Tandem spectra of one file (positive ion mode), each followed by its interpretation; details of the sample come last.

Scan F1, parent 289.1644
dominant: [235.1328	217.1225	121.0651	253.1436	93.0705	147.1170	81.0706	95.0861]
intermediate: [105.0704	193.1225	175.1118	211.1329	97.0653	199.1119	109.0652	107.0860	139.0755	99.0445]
Ion C14H25O6+, likely [M+H]+ of C14H24O6; structure open. (p = 0.98). Energy setting: 27.5.
Peaks: 253.1436 C14H21O4+ loss of 2 H2O; 235.1328 C14H19O3+ loss of 3 H2O; 217.1225 C14H17O2+ loss of H8O4; 211.1329 C12H19O3+ loss of C2H6O3; 199.1119 C14H15O+ loss of H10O5; 193.1225 C12H17O2+ loss of C2H8O4; 175.1118 C12H15O+; 147.1170 C11H15+; 139.0755 C8H11O2+; 121.0651 C8H9O+; 109.0652 C7H9O+; 107.0860 C8H11+; 105.0704 C8H9+; 99.0445 C5H7O2+; 97.0653 C6H9O+; 95.0861 C7H11+; 93.0705 C7H9+; 81.0706 C6H9+
Candidates for C14H24O6 [M+H]+, with the chance of each: 3,10-dihydroxy-4,9-dimethyldodec-6-enedioic acid, CC(CC=CCC(C)C(O)CC(=O)O)C(O)CC(=O)O: 30%; not listed: 70%

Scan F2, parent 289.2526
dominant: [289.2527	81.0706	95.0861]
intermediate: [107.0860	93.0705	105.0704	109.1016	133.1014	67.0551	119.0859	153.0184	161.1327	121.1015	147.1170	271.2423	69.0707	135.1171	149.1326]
Ion formula C20H33O+; adduct and structure open. (p = 1.00). Energy setting: 27.5.
Peaks: 289.2527 precursor; 271.2423 C20H31+ loss of H2O; 161.1327 C12H17+; 149.1326 C11H17+; 147.1170 C11H15+; 135.1171 C10H15+; 133.1014 C10H13+; 121.1015 C9H13+; 119.0859 C9H11+; 109.1016 C8H13+; 107.0860 C8H11+; 105.0704 C8H9+; 95.0861 C7H11+; 93.0705 C7H9+; 81.0706 C6H9+; 69.0707 C5H9+; 67.0551 C5H7+

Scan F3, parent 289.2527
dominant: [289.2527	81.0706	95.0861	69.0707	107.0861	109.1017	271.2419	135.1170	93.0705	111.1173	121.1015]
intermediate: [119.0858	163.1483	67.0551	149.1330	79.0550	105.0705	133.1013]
Ion formula C20H33O+; adduct and structure open. (p = 1.00). Energy setting: 27.5.
Peaks: 289.2527 precursor; 271.2419 C20H31+ loss of H2O; 163.1483 C12H19+; 149.1330 C11H17+; 135.1170 C10H15+; 133.1013 C10H13+; 121.1015 C9H13+; 119.0858 C9H11+; 111.1173 C8H15+; 109.1017 C8H13+; 107.0861 C8H11+; 105.0705 C8H9+; 95.0861 C7H11+; 93.0705 C7H9+; 81.0706 C6H9+; 79.0550 C6H7+; 69.0707 C5H9+; 67.0551 C5H7+

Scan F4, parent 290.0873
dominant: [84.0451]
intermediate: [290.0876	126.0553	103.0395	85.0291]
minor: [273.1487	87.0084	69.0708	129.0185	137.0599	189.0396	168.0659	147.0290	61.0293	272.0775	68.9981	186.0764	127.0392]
Ion formula C11H16NO8+; adduct and structure open. (p = 0.98). Energy setting: 27.5.
Peaks: 290.0876 precursor; 189.0396 C7H9O6+; 168.0659 C8H10NO3+; 147.0290 C5H7O5+; 137.0599 C8H9O2+; 129.0185 C5H5O4+; 126.0553 C6H8NO2+; 103.0395 C4H7O3+; 87.0084 C3H3O3+; 85.0291 C4H5O2+; 84.0451 C4H6NO+; 69.0708 C5H9+; 61.0293 C2H5O2+

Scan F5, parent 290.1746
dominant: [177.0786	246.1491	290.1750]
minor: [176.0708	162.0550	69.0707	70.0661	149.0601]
Ion formula probably C17H24NO3+. (p = 0.83). Energy setting: 27.5.
Peaks: 290.1750 precursor; 246.1491 C15H20NO2+ loss of C2H4O; 177.0786 C10H11NO2+•; 176.0708 C10H10NO2+; 162.0550 C9H8NO2+

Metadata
Study organism: Erythrina variegata
Mass spectrometer: Q Exactive
Dataset: Reference metabolome of Erythrina variegata, several tissues, redundant spectra removed
